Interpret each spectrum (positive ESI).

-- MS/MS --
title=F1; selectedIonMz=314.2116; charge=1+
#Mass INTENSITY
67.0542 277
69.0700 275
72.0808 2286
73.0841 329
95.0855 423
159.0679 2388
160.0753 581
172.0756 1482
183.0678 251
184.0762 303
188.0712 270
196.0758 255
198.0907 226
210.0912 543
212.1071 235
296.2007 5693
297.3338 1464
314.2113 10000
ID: Ion C20H28NO2+, likely [M+H]+ of C20H27NO2; structure open. Likely class: Quinolines and derivatives. (p = 0.86). Retention 377 s.
Peaks: 67.0542: C5H7+ | 69.0700: C5H9+ | 72.0808: C4H10N+ | 95.0855: C7H11+ | 159.0679: C10H9NO+• | 160.0753: C10H10NO+ (C10H18O lost) | 172.0756: C11H10NO+ (C9H18O lost) | 184.0762: C12H10NO+ (C8H18O lost) | 188.0712: C11H10NO2+ (C9H18 lost) | 212.1071: C14H14NO+ (C6H14O lost) | 296.2007: C20H26NO+ (H2O lost) | 314.2113: C20H28NO2+ precursor

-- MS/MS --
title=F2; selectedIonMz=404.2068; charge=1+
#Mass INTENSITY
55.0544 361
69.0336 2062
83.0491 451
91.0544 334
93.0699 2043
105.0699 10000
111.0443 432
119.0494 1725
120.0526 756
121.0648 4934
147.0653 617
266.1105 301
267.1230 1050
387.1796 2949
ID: Ion C22H30NO6+, likely [M+NH4]+ of C22H26O6; structure open. (p = 0.97). Retention 377 s.
Peaks: 69.0336: C4H5O+ | 83.0491: C5H7O+ | 93.0699: C7H9+ | 105.0699: C8H9+ | 111.0443: C6H7O2+ | 119.0494: C8H7O+ | 121.0648: C8H9O+ | 147.0653: C6H11O4+ | 267.1230: C14H19O5+ (C8H11NO lost) | 387.1796: C22H27O6+ (NH3 lost)
Ranked candidates for C22H26O6 [M+NH4]+: 47% Cc1ccc(C2OC3COC(c4ccc(C)cc4)OC3C(C(O)CO)O2)cc1 | 6% Cc1cccc(C2OC3COC(c4cccc(C)c4)OC3C(C(O)CO)O2)c1 | 5% Cc1ccccc1C1OC2COC(c3ccccc3C)OC2C(C(O)CO)O1 | 4% Cc1ccc(C2OCC(C3OC(c4ccc(C)cc4)OC3C(O)CO)O2)cc1 | 38% something else

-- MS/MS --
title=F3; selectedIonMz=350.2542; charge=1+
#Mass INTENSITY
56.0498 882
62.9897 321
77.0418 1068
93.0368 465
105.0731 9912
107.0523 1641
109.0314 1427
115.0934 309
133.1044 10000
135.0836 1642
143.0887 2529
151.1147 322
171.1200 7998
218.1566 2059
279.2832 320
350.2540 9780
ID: No annotation. Retention 379 s.

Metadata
Sample origin: Pseudomonas aeruginosa
MS platform: Q Exactive
Run details: health: cystic fibrosis clinical isolate; strain: isolate VVP11; extract: ethanol; material: culture; medium: Lysogeny Broth (LB)
Project: P aeruginosa specialized metabolome
